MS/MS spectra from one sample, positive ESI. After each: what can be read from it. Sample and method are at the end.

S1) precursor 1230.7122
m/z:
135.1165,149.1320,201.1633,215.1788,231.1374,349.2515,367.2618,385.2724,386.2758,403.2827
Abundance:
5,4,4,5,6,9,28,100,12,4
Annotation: Not annotated. RT 5.3 min.

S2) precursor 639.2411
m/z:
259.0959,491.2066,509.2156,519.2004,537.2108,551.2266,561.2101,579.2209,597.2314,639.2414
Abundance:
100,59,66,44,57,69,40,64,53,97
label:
C15H15O4+,C29H31O7+,C29H33O8+,C30H31O8+,C30H33O9+,C31H35O9+ (loss of C3H4O3),C32H33O9+ (loss of C2H6O3),C32H35O10+ (loss of C2H4O2),C32H37O11+ (loss of C2H2O),C34H39O12+ (precursor)
Annotation: Level 3: C34H38O12 | [M+H]+ | CC(=O)OC1(C)C(=O)C2=COC3(C=C2C(=C2C(=O)C(C)(OC(C)=O)C(=O)C4=COC5(CCCC(C)O5)CC42)C1=O)CCCC(C)O3 or isomer. RT 5.3 min.

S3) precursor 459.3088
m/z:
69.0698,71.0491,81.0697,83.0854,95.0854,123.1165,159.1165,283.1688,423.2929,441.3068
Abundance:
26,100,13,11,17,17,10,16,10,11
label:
C5H9+,C4H7O+,C6H9+,C6H11+,C7H11+,C9H15+,C12H15+,C19H23O2+,-,-
Annotation: The ion is C28H43O5+. Confidence 1.00. RT 5.3 min.

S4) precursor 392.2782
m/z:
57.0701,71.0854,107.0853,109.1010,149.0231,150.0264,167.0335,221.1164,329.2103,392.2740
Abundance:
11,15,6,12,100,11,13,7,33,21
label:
C4H9+,C5H11+,C8H11+,C8H13+,C8H5O3+,-,C8H7O4+,C13H17O3+,C21H29O3+ (loss of C2H9NO),-
Annotation: Likely formula C23H34O4 ([M+NH4]+, ion C23H38NO4+). Likely class: Prenol lipids. Confidence 0.97. RT 5.3 min.

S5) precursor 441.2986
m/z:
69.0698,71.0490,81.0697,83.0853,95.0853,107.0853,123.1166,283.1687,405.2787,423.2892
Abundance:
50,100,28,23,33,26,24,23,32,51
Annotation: No confident match or formula. RT 5.4 min.

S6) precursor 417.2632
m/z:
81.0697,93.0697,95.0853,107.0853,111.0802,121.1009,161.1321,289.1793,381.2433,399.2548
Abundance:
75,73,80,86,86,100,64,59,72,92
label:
C6H9+,C7H9+,C7H11+,C8H11+,C7H11O+,-,C12H17+,C18H25O3+,-,-
Annotation: The ion is C25H37O5+. Confidence 0.97. RT 5.4 min.

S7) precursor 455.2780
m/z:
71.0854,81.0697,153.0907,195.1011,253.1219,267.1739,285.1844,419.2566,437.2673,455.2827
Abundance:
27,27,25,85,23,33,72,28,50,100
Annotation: No annotation. RT 5.4 min.

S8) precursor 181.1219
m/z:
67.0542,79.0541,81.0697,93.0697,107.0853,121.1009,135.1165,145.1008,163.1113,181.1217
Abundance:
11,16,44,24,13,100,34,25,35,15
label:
C5H7+,C6H7+,C6H9+,C7H9+ (loss of C4H8O2),C8H11+ (loss of C3H6O2),-,C10H15+ (loss of CH2O2),C11H13+ (loss of 2 H2O),C11H15O+ (loss of H2O),C11H17O2+ (precursor)
Annotation: Likely formula C11H16O2 ([M+H]+, ion C11H17O2+). Confidence 0.89. RT 5.4 min.

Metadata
Source: Alternaria
MS platform: Q Exactive
Preparation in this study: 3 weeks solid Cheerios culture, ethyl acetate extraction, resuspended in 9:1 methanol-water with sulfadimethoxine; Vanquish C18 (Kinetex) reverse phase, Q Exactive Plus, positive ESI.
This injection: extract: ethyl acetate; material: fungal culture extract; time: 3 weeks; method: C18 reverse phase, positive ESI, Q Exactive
Data set: Chemical and Genetic Fungal Diversity
Tags: LCMS, ALTERNARIA
Repository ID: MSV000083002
